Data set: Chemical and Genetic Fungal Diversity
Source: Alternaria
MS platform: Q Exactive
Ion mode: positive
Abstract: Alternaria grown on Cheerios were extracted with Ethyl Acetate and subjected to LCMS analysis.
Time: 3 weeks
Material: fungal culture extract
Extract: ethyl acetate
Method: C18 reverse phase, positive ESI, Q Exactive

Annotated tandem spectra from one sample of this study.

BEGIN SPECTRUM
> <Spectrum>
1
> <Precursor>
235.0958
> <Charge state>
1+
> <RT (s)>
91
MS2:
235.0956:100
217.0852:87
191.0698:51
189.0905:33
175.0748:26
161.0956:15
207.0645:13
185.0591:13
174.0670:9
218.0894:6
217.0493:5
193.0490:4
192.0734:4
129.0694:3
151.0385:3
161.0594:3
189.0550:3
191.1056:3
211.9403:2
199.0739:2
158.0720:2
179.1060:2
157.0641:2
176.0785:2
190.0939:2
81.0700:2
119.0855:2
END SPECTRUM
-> Ion C13H15O4+, likely [M+H]+ of C13H14O4; structure open.
Peak assignments: 161.0956 = C11H13O+ loss of C2H2O3; 174.0670 = C11H10O2+•; 175.0748 = C11H11O2+ loss of C2H4O2; 185.0591 = C12H9O2+ loss of CH6O2; 189.0905 = C12H13O2+ loss of CH2O2; 191.0698 = C11H11O3+ loss of C2H4O; 193.0490 = C10H9O4+ loss of C3H6; 207.0645 = C11H11O4+ loss of C2H4; 217.0852 = C13H13O3+ loss of H2O; 235.0956 = C13H15O4+ (precursor)

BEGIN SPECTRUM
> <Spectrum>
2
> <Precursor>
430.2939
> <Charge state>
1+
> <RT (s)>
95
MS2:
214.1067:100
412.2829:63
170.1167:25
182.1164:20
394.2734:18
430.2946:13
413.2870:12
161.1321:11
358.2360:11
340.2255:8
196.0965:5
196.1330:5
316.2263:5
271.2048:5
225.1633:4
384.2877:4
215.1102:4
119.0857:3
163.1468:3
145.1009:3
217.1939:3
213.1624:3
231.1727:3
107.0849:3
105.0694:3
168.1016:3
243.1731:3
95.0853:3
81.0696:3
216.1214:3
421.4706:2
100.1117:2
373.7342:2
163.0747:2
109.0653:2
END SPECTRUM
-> C26H39NO4, [M+H]+, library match (level 2). SMILES CCC(C)c1c(O)c(C(=O)C2C3C(C)CC(C)CC3C=CC2C2(C)OC2C)c(O)n1C.
Peak assignments: 81.0696 = C6H9+; 95.0853 = C7H11+; 100.1117 = C6H14N+; 105.0694 = C8H9+; 107.0849 = C8H11+; 119.0857 = C9H11+; 145.1009 = C11H13+; 161.1321 = C12H17+; 163.1468 = C12H19+; 168.1016 = C9H14NO2+ from *c1c(O)c(C(C)CC)n(C)c1O; 170.1167 = C9H16NO2+ from *c1c(O)c(C(C)CC)n(C)c1O; 182.1164 = C10H16NO2+; 196.0965 = C10H14NO3+ from *C(=O)c1c(O)c(C(C)CC)n(C)c1O; 196.1330 = C11H18NO2+; 213.1624 = C16H21+; 214.1067 = C10H16NO4+; 217.1939 = C16H25+; 225.1633 = C17H21+; 243.1731 = C17H23O+; 316.2263 = C20H30NO2+; 340.2255 = C22H30NO2+ loss of C4H10O2; 358.2360 = C22H32NO3+ from *C1C=CC2CC(C)CC(C)C2C1C(=O)c1c(O)c(C(C)CC)n(C)c1O; 384.2877 = C25H38NO2+ loss of CH2O2; 394.2734 = C26H36NO2+ loss of 2 H2O; 412.2829 = C26H38NO3+ loss of H2O; 430.2946 = C26H40NO4+ (precursor)

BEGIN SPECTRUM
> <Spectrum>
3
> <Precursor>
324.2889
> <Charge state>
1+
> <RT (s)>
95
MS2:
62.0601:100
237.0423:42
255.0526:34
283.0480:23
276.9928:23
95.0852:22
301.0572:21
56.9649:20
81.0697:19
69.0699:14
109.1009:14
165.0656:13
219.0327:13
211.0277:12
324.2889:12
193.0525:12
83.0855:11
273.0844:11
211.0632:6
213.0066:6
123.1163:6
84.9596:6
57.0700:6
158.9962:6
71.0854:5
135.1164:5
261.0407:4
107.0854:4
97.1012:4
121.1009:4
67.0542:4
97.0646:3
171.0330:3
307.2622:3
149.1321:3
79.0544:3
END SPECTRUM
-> Lipid: NAE 18:2 (C20H37NO2, [M+H]+).
Peak assignments: 57.0700 = C4H9+; 62.0601 = C2H8NO+; 69.0699 = C5H9+; 71.0854 = C5H11+; 81.0697 = C6H9+; 83.0855 = C6H11+; 95.0852 = C7H11+; 97.1012 = C7H13+; 107.0854 = C8H11+; 109.1009 = C8H13+; 121.1009 = C9H13+; 123.1163 = C9H15+; 135.1164 = C10H15+; 324.2889 = C20H38NO2+ (precursor)

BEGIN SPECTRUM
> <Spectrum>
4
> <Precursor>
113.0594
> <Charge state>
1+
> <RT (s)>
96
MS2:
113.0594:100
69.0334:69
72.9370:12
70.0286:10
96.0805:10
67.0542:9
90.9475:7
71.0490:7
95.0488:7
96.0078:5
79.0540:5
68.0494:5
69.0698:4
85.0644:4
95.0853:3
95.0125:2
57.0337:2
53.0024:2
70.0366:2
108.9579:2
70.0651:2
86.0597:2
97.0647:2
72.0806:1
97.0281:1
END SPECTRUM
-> Composition C6H9O2+; not identified further.
Peak assignments: 67.0542 = C5H7+ loss of CH2O2; 69.0334 = C4H5O+ loss of C2H4O; 69.0698 = C5H9+ loss of CO2; 71.0490 = C4H7O+ loss of C2H2O; 85.0644 = C5H9O+ loss of CO; 95.0488 = C6H7O+ loss of H2O; 113.0594 = C6H9O2+ (precursor)
Candidates for C6H10O3 [M+H-H2O]+, with the chance of each: (Hydroxyethyl)methacrylate, C=C(C)C(=O)OCCO: 0.14; none of these: 0.86

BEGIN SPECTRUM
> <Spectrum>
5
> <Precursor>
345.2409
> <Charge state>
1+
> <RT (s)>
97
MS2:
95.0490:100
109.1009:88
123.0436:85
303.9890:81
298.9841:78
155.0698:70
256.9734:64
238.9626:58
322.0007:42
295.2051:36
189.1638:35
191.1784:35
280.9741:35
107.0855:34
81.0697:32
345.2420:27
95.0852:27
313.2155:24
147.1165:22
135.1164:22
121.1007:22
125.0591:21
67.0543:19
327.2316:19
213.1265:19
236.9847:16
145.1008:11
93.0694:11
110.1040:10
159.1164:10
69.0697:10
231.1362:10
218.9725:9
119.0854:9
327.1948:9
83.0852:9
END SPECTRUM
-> Composition C22H33O3+; not identified further. Likely class: Prenol lipids.
Peak assignments: 67.0543 = C5H7+; 69.0697 = C5H9+; 81.0697 = C6H9+; 83.0852 = C6H11+; 93.0694 = C7H9+; 95.0490 = C6H7O+; 95.0852 = C7H11+; 107.0855 = C8H11+; 109.1009 = C8H13+; 119.0854 = C9H11+; 121.1007 = C9H13+; 123.0436 = C7H7O2+; 125.0591 = C7H9O2+; 135.1164 = C10H15+; 145.1008 = C11H13+; 147.1165 = C11H15+; 155.0698 = C8H11O3+; 159.1164 = C12H15+; 189.1638 = C14H21+; 191.1784 = C14H23+; 213.1265 = C15H17O+; 295.2051 = C21H27O+ loss of CH6O2; 313.2155 = C21H29O2+ loss of CH4O; 327.2316 = C22H31O2+ loss of H2O; 345.2420 = C22H33O3+ (precursor)

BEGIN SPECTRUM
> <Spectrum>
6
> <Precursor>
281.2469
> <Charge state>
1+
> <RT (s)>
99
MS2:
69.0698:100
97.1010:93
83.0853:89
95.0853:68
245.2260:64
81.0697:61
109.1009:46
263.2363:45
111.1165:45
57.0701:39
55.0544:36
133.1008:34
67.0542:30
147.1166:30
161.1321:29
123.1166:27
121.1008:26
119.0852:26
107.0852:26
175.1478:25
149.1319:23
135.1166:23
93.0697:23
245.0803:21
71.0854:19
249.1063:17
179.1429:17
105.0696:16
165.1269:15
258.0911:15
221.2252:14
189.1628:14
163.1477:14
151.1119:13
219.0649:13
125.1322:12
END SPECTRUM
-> Composition C18H33O2+; not identified further. Likely class: Fatty Acyls.
Peak assignments: 55.0544 = C4H7+; 57.0701 = C4H9+; 67.0542 = C5H7+; 69.0698 = C5H9+; 71.0854 = C5H11+; 81.0697 = C6H9+; 83.0853 = C6H11+; 93.0697 = C7H9+; 95.0853 = C7H11+; 97.1010 = C7H13+; 105.0696 = C8H9+; 107.0852 = C8H11+; 109.1009 = C8H13+; 111.1165 = C8H15+; 119.0852 = C9H11+; 121.1008 = C9H13+; 123.1166 = C9H15+; 125.1322 = C9H17+; 133.1008 = C10H13+; 135.1166 = C10H15+; 147.1166 = C11H15+; 149.1319 = C11H17+; 151.1119 = C10H15O+; 163.1477 = C12H19+; 165.1269 = C11H17O+; 179.1429 = C12H19O+; 221.2252 = C16H29+ loss of C2H4O2; 245.2260 = C18H29+ loss of 2 H2O; 263.2363 = C18H31O+ loss of H2O

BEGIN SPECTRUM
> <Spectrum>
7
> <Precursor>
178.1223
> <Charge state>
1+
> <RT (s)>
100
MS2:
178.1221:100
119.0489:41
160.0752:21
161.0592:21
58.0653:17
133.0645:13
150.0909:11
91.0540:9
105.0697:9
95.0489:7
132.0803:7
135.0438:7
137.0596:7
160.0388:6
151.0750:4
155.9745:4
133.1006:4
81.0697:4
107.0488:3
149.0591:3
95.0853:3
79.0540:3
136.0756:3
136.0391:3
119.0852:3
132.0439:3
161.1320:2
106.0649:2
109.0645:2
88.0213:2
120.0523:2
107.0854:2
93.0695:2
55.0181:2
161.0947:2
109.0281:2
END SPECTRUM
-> Composition C11H16NO+; not identified further.
Peak assignments: 55.0181 = C3H3O+; 58.0653 = C3H8N+; 79.0540 = C6H7+ loss of C5H9NO; 81.0697 = C6H9+ loss of C5H7NO; 91.0540 = C7H7+ loss of C4H9NO; 93.0695 = C7H9+ loss of C4H7NO; 95.0489 = C6H7O+ loss of C5H9N; 95.0853 = C7H11+ loss of C4H5NO; 105.0697 = C8H9+ loss of C3H7NO; 106.0649 = C7H8N+ loss of C4H8O; 107.0488 = C7H7O+ loss of C4H9N; 107.0854 = C8H11+ loss of C3H5NO; 109.0645 = C7H9O+ loss of C4H7N; 119.0489 = C8H7O+ loss of C3H9N; 119.0852 = C9H11+ loss of C2H5NO; 132.0803 = C9H10N+ loss of C2H6O; 133.0645 = C9H9O+ loss of C2H7N; 133.1006 = C10H13+ loss of CH3NO; 136.0756 = C8H10NO+ loss of C3H6; 150.0909 = C9H12NO+ loss of C2H4; 161.0947 = C11H13O+ loss of NH3; 178.1221 = C11H16NO+ (precursor)
Candidates for C11H16NO [M]+, with the chance of each: (2-formylphenyl)methyl-trimethylazanium, C[N+](C)(C)Cc1ccccc1C=O: 0.25; trimethyl(phenacyl)azanium, C[N+](C)(C)CC(=O)c1ccccc1: 0.04; (3-formylphenyl)methyl-trimethylazanium, C[N+](C)(C)Cc1cccc(C=O)c1: 0.03; none of these: 0.68

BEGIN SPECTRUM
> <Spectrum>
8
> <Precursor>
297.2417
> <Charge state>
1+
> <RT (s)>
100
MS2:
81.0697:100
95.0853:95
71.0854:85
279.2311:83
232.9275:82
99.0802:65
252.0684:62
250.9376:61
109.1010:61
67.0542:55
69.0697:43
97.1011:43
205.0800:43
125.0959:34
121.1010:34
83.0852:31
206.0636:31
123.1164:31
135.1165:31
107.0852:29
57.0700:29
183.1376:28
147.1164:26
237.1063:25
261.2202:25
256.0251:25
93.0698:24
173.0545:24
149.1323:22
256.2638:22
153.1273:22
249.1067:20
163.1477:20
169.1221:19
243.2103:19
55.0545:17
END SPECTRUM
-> Composition C18H33O3+; not identified further.
Peak assignments: 55.0545 = C4H7+; 57.0700 = C4H9+; 67.0542 = C5H7+; 69.0697 = C5H9+; 71.0854 = C5H11+; 81.0697 = C6H9+; 83.0852 = C6H11+; 93.0698 = C7H9+; 95.0853 = C7H11+; 97.1011 = C7H13+; 99.0802 = C6H11O+; 107.0852 = C8H11+; 109.1010 = C8H13+; 121.1010 = C9H13+; 123.1164 = C9H15+; 125.0959 = C8H13O+; 135.1165 = C10H15+; 147.1164 = C11H15+; 149.1323 = C11H17+; 153.1273 = C10H17O+; 163.1477 = C12H19+; 169.1221 = C10H17O2+; 183.1376 = C11H19O2+; 243.2103 = C18H27+ loss of 3 H2O; 261.2202 = C18H29O+ loss of 2 H2O; 279.2311 = C18H31O2+ loss of H2O

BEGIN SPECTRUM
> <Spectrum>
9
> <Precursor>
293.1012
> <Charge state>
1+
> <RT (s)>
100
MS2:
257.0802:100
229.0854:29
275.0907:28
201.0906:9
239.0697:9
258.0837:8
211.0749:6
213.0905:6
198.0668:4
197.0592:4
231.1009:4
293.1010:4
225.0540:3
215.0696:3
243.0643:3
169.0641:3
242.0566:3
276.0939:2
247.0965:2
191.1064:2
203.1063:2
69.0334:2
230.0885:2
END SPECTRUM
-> Neutral formula C15H16O6 ([M+H]+); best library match Altenuene, SMILES COc1cc(O)c2c(c1)C1=CC(O)C(O)CC1(C)OC2=O. Class: Organoheterocyclic compounds / Benzopyrans.
Peak assignments: 69.0334 = C4H5O+; 169.0641 = C12H9O+; 191.1064 = C12H15O2+; 197.0592 = C13H9O2+ loss of C2H8O4; 201.0906 = C13H13O2+ loss of C2H4O4; 203.1063 = C13H15O2+ loss of C2H2O4; 211.0749 = C14H11O2+ loss of CH6O4; 213.0905 = C14H13O2+ loss of CH4O4; 215.0696 = C13H11O3+ loss of C2H6O3; 225.0540 = C14H9O3+ loss of CH8O3; 229.0854 = C14H13O3+ loss of CH2O2 + H2O; 231.1009 = C14H15O3+ loss of CH2O3; 239.0697 = C15H11O3+ loss of 3 H2O; 257.0802 = C15H13O4+ loss of 2 H2O; 275.0907 = C15H15O5+ loss of H2O; 293.1010 = C15H17O6+ (precursor)

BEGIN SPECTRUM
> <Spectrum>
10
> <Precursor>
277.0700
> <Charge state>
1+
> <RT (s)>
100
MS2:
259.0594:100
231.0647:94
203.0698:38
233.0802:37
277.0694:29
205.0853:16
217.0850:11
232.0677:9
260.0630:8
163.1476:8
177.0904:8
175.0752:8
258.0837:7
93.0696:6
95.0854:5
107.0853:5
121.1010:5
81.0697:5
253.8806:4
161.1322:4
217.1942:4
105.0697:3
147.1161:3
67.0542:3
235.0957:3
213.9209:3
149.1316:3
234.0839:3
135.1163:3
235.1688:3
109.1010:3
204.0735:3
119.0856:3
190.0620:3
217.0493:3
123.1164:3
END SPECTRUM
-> Ion C14H13O6+, likely [M+H]+ of C14H12O6; structure open.
Peak assignments: 81.0697 = C6H9+; 93.0696 = C7H9+; 175.0752 = C11H11O2+; 177.0904 = C11H13O2+ loss of C3O4; 203.0698 = C12H11O3+ loss of C2H2O3; 205.0853 = C12H13O3+ loss of C2O3; 231.0647 = C13H11O4+ loss of CH2O2; 233.0802 = C13H13O4+ loss of CO2; 259.0594 = C14H11O5+ loss of H2O; 277.0694 = C14H13O6+ (precursor)

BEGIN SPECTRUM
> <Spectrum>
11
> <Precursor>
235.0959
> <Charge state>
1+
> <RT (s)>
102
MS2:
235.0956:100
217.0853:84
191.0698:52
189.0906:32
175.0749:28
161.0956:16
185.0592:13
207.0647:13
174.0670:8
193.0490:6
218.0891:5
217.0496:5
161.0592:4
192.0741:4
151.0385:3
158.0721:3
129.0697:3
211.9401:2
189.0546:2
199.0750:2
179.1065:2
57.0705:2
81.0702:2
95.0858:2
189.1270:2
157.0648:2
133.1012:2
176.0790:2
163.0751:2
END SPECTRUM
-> Ion C13H15O4+, likely [M+H]+ of C13H14O4; structure open.
Peak assignments: 161.0592 = C10H9O2+ loss of C3H6O2; 161.0956 = C11H13O+ loss of C2H2O3; 174.0670 = C11H10O2+•; 175.0749 = C11H11O2+ loss of C2H4O2; 185.0592 = C12H9O2+ loss of CH6O2; 189.0906 = C12H13O2+ loss of CH2O2; 191.0698 = C11H11O3+ loss of C2H4O; 193.0490 = C10H9O4+ loss of C3H6; 207.0647 = C11H11O4+ loss of C2H4; 217.0853 = C13H13O3+ loss of H2O; 235.0956 = C13H15O4+ (precursor)

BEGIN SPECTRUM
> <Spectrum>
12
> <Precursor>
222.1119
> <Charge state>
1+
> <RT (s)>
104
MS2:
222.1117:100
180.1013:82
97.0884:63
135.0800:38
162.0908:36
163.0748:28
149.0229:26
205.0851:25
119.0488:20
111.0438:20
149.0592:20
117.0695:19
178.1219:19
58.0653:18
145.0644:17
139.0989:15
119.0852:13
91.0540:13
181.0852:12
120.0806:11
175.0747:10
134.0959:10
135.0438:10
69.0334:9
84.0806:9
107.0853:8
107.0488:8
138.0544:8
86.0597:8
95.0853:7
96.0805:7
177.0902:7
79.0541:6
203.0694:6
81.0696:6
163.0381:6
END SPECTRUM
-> Composition C12H16NO3+; not identified further.
Peak assignments: 58.0653 = C3H8N+; 69.0334 = C4H5O+; 79.0541 = C6H7+; 81.0696 = C6H9+; 84.0806 = C5H10N+; 86.0597 = C4H8NO+; 91.0540 = C7H7+; 95.0853 = C7H11+; 96.0805 = C6H10N+; 107.0488 = C7H7O+; 107.0853 = C8H11+; 111.0438 = C6H7O2+; 117.0695 = C9H9+; 119.0488 = C8H7O+; 119.0852 = C9H11+; 120.0806 = C8H10N+; 134.0959 = C9H12N+ loss of C3H4O3; 135.0438 = C8H7O2+ loss of C4H9NO; 135.0800 = C9H11O+ loss of C3H5NO2; 138.0544 = C7H8NO2+ loss of C5H8O; 145.0644 = C10H9O+ loss of C2H7NO2; 149.0229 = C8H5O3+ loss of C4H11N; 149.0592 = C9H9O2+ loss of C3H7NO; 162.0908 = C10H12NO+ loss of C2H4O2; 163.0381 = C9H7O3+ loss of C3H9N; 163.0748 = C10H11O2+ loss of C2H5NO; 175.0747 = C11H11O2+ loss of CH5NO; 177.0902 = C11H13O2+ loss of CH3NO; 178.1219 = C11H16NO+ loss of CO2; 180.1013 = C10H14NO2+ loss of C2H2O; 181.0852 = C10H13O3+ loss of C2H3N; 205.0851 = C12H13O3+ loss of NH3; 222.1117 = C12H16NO3+ (precursor)

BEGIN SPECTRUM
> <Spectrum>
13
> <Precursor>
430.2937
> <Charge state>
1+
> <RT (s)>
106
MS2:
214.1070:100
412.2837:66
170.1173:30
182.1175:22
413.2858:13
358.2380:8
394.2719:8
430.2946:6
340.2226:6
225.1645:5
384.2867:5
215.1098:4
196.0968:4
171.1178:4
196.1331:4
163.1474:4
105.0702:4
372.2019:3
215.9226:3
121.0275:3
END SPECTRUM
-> Level 3: C26H39NO4 | [M+H]+ | CCC(C)c1c(O)c(C(=O)C2C3C(C)CC(C)CC3C=CC2C2(C)OC2C)c(O)n1C or isomer.
Peak assignments: 105.0702 = C8H9+; 163.1474 = C12H19+; 170.1173 = C9H16NO2+; 182.1175 = C10H16NO2+; 196.0968 = C10H14NO3+; 196.1331 = C11H18NO2+; 214.1070 = C10H16NO4+; 394.2719 = C26H36NO2+ loss of 2 H2O; 412.2837 = C26H38NO3+ loss of H2O; 430.2946 = C26H40NO4+ (precursor)

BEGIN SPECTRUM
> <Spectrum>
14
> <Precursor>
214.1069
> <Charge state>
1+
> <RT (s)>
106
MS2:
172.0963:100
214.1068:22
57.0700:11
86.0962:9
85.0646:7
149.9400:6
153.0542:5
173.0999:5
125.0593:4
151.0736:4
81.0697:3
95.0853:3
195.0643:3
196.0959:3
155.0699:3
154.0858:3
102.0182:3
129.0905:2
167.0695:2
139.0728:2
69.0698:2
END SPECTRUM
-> Composition C10H16NO4+; not identified further.
Peak assignments: 57.0700 = C4H9+; 85.0646 = C5H9O+; 86.0962 = C5H12N+; 153.0542 = C8H9O3+ loss of C2H7NO; 172.0963 = C8H14NO3+ loss of C2H2O; 214.1068 = C10H16NO4+ (precursor)

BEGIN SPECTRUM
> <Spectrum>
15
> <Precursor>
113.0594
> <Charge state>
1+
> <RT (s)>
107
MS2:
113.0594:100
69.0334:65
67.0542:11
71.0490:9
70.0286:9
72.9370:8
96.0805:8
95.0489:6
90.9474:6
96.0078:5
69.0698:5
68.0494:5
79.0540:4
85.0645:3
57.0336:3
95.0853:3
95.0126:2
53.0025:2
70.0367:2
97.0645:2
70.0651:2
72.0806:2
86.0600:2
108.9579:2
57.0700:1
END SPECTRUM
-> Composition C6H9O2+; not identified further.
Peak assignments: 57.0336 = C3H5O+ loss of C3H4O; 67.0542 = C5H7+ loss of CH2O2; 69.0334 = C4H5O+ loss of C2H4O; 69.0698 = C5H9+ loss of CO2; 71.0490 = C4H7O+ loss of C2H2O; 85.0645 = C5H9O+ loss of CO; 95.0489 = C6H7O+ loss of H2O; 113.0594 = C6H9O2+ (precursor)
Candidates for C6H10O3 [M+H-H2O]+, with the chance of each: (Hydroxyethyl)methacrylate, C=C(C)C(=O)OCCO: 0.14; none of these: 0.86

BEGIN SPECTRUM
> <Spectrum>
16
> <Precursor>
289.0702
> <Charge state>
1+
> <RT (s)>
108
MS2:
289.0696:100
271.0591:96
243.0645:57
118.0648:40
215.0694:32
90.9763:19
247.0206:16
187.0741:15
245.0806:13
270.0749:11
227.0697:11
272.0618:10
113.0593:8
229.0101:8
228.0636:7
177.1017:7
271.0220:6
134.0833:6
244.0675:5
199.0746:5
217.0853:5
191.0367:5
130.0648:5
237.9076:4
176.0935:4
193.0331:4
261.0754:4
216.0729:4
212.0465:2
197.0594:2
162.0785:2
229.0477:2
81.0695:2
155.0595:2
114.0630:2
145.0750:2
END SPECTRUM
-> Ion C15H13O6+, likely [M+H]+ of C15H12O6; structure open.
Peak assignments: 187.0741 = C12H11O2+; 199.0746 = C13H11O2+ loss of C2H2O4; 215.0694 = C13H11O3+ loss of C2H2O3; 217.0853 = C13H13O3+ loss of C2O3; 227.0697 = C14H11O3+ loss of CH2O3; 243.0645 = C14H11O4+ loss of CH2O2; 245.0806 = C14H13O4+ loss of CO2; 261.0754 = C14H13O5+ loss of CO; 271.0591 = C15H11O5+ loss of H2O; 289.0696 = C15H13O6+ (precursor)
Candidates for C15H12O6 [M+H]+, with the chance of each: Dehydroaltenusin, COc1cc(O)c2c(c1)C1=CC(=O)C(O)=CC1(C)OC2=O: 0.08; Alterlactone, COc1cc(O)c2c(c1)-c1cc(O)c(O)cc1COC2=O: 0.07; COc1cc(O)c2c(c1)C1(C=C(O)C(=O)C=C1C)OC2=O: 0.05; none of these: 0.80

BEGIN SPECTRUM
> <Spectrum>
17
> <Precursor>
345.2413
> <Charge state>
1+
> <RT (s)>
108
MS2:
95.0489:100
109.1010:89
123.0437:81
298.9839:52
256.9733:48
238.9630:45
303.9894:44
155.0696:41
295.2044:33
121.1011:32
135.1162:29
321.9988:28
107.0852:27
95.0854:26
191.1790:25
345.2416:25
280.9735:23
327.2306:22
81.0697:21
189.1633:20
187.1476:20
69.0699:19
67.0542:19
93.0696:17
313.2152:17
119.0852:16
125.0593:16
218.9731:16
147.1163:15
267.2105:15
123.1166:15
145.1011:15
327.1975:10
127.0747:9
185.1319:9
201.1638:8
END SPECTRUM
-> Composition C22H33O3+; not identified further. Likely class: Prenol lipids.
Peak assignments: 67.0542 = C5H7+; 69.0699 = C5H9+; 81.0697 = C6H9+; 93.0696 = C7H9+; 95.0489 = C6H7O+; 95.0854 = C7H11+; 107.0852 = C8H11+; 109.1010 = C8H13+; 119.0852 = C9H11+; 121.1011 = C9H13+; 123.0437 = C7H7O2+; 123.1166 = C9H15+; 125.0593 = C7H9O2+; 127.0747 = C7H11O2+; 135.1162 = C10H15+; 145.1011 = C11H13+; 147.1163 = C11H15+; 155.0696 = C8H11O3+; 185.1319 = C14H17+; 187.1476 = C14H19+; 189.1633 = C14H21+; 191.1790 = C14H23+; 201.1638 = C15H21+; 267.2105 = C20H27+ loss of C2H6O3; 295.2044 = C21H27O+ loss of CH6O2; 313.2152 = C21H29O2+ loss of CH4O; 327.2306 = C22H31O2+ loss of H2O; 345.2416 = C22H33O3+ (precursor)

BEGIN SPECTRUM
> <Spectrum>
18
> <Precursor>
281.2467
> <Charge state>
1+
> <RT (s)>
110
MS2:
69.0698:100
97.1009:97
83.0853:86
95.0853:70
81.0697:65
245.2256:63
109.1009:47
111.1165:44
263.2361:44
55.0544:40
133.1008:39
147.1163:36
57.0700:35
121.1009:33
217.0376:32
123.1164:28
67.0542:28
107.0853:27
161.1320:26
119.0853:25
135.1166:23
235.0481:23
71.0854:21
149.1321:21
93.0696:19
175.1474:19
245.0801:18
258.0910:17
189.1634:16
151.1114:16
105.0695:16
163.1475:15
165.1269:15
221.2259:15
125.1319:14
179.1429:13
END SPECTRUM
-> Composition C18H33O2+; not identified further. Likely class: Fatty Acyls.
Peak assignments: 55.0544 = C4H7+; 57.0700 = C4H9+; 67.0542 = C5H7+; 69.0698 = C5H9+; 71.0854 = C5H11+; 81.0697 = C6H9+; 83.0853 = C6H11+; 93.0696 = C7H9+; 95.0853 = C7H11+; 97.1009 = C7H13+; 105.0695 = C8H9+; 107.0853 = C8H11+; 109.1009 = C8H13+; 111.1165 = C8H15+; 119.0853 = C9H11+; 121.1009 = C9H13+; 123.1164 = C9H15+; 125.1319 = C9H17+; 133.1008 = C10H13+; 135.1166 = C10H15+; 147.1163 = C11H15+; 149.1321 = C11H17+; 151.1114 = C10H15O+; 163.1475 = C12H19+; 165.1269 = C11H17O+; 179.1429 = C12H19O+; 221.2259 = C16H29+ loss of C2H4O2; 245.2256 = C18H29+ loss of 2 H2O; 263.2361 = C18H31O+ loss of H2O
